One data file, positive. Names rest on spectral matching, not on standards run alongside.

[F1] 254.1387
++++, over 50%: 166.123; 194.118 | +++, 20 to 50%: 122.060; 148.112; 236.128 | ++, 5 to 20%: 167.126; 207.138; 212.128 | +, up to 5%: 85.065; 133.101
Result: C13H20NO4+; most likely C13H19NO4 as [M+H]+. No structure assigned. (p = 0.94). tR 3.9 min.

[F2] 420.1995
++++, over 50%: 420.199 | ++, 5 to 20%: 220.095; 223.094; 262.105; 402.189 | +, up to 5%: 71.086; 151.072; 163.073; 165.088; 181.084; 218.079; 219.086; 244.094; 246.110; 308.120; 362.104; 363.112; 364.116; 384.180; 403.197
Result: C20H31NNaO7+; most likely C20H31NO7 as [M+Na]+. No structure assigned. (p = 0.82). tR 3.9 min.

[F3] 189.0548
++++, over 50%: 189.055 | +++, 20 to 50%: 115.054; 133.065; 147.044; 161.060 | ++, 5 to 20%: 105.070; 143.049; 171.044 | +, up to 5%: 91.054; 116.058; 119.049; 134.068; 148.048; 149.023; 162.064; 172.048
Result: The ion is C11H9O3+. (p = 1.00). tR 4.0 min.

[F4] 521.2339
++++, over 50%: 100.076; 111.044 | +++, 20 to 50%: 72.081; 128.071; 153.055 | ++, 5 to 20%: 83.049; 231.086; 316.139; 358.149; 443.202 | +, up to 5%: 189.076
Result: C22H37N2O12+; most likely C22H36N2O12 as [M+H]+. No structure assigned. Likely class: Carboxylic acids and derivatives. (p = 0.81). tR 4.0 min.

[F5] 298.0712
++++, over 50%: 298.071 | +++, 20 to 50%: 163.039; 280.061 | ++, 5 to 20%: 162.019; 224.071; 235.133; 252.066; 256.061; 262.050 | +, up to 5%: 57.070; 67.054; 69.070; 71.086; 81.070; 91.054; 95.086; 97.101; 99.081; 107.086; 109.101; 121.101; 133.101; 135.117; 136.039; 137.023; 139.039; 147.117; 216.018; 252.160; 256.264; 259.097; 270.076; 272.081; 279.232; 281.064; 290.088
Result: C16H12NO5+; most likely C16H11NO5 as [M+H]+. No structure assigned. (p = 0.92). tR 4.1 min.
Ranked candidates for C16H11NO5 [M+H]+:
O=C(C=Cc1ccc(O)c(O)c1)c1cccc2[nH]c(=O)oc12 0.45
O=c1oc(C=Cc2ccc(O)c(O)c2)nc2ccc(O)cc12 (in silico) 0.04
not listed 0.51

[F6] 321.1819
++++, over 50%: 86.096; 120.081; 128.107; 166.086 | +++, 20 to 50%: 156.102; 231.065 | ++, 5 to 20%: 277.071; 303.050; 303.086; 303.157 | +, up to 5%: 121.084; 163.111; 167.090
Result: C17H25N2O4+; most likely C17H24N2O4 as [M+H]+. No structure assigned. (p = 0.97). tR 4.2 min.
Ranked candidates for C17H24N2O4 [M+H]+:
CC(=O)NC(CC(C)C)C(=O)NC(Cc1ccccc1)C(=O)O 0.20
CCC(C)C(NC(C)=O)C(=O)NC(Cc1ccccc1)C(=O)O (in silico) 0.16
not listed 0.64

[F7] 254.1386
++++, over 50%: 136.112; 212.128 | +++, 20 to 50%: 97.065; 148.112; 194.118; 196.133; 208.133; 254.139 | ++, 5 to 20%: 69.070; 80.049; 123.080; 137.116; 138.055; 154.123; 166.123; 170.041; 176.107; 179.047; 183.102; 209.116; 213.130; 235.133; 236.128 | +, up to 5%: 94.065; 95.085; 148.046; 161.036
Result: C13H20NO4+; most likely C13H19NO4 as [M+H]+. No structure assigned. (p = 0.87). tR 4.3 min.

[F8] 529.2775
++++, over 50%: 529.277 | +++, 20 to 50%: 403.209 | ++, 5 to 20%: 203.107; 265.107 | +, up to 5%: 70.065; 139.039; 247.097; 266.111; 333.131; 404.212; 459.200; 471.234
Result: C28H42NaO8+; most likely C28H42O8 as [M+Na]+. No structure assigned. (p = 0.95). tR 4.3 min.

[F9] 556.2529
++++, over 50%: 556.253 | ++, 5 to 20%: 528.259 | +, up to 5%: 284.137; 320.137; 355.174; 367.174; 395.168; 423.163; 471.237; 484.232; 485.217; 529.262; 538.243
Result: C29H35N5NaO5+; most likely C29H35N5O5 as [M+Na]+. No structure assigned. Likely class: Carboxylic acids and derivatives. (p = 0.99). tR 4.4 min.

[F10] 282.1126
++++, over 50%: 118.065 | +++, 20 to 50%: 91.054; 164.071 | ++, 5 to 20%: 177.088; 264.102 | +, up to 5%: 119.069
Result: The ion is C17H16NO3+. (p = 0.99). tR 4.5 min.

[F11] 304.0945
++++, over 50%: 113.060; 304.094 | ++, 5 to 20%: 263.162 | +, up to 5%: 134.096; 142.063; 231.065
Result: C17H15NNaO3+; most likely C17H15NO3 as [M+Na]+. No structure assigned. This ion alone may not settle the call. (p = 0.92). tR 4.5 min.

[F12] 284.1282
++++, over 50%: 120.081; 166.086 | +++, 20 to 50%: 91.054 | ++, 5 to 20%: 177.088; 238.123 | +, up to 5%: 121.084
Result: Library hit: O=C(Cc1ccccc1)NC(Cc1ccccc1)C(=O)O; C17H17NO3; [M+H]+. tR 4.5 min.

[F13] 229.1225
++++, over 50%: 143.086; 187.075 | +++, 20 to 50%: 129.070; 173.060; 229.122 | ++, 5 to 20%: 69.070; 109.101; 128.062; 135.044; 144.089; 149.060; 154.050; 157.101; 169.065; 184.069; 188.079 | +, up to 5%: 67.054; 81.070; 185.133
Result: The ion is C15H17O2+. (p = 0.99). tR 4.6 min.

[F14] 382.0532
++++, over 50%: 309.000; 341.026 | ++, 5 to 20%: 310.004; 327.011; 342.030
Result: The ion is C17H13NNaO8+. This ion alone may not settle the call. (p = 0.96). tR 4.6 min.

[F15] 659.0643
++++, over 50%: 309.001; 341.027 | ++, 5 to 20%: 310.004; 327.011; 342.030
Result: The ion is C30H20NaO16+. (p = 0.95). tR 4.6 min.

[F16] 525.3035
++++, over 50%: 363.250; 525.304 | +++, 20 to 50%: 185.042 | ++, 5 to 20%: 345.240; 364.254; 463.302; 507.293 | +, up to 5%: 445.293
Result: C26H46NaO9+; most likely C26H46O9 as [M+Na]+. No structure assigned. (p = 0.98). tR 4.7 min.

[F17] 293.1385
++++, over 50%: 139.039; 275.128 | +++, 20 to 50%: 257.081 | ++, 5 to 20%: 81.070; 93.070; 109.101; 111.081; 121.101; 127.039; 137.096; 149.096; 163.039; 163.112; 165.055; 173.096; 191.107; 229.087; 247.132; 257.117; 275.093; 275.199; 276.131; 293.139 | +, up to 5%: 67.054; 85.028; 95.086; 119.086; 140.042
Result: The ion is C16H21O5+. (p = 0.98). tR 4.8 min.

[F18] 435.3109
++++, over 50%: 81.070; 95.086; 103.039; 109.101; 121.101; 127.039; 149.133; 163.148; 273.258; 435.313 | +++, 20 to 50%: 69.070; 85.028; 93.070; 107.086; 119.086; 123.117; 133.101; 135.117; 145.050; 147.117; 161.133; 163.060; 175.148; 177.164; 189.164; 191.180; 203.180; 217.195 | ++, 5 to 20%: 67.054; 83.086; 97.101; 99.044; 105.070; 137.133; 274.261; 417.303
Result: The ion is C26H43O5+. Likely class: Prenol lipids. (p = 0.95). tR 5.0 min.

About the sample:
Organism or sample type: Alternaria
Instrument: Q Exactive
Sample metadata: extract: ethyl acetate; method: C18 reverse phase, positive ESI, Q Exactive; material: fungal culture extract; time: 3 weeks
Title: Chemical and Genetic Fungal Diversity
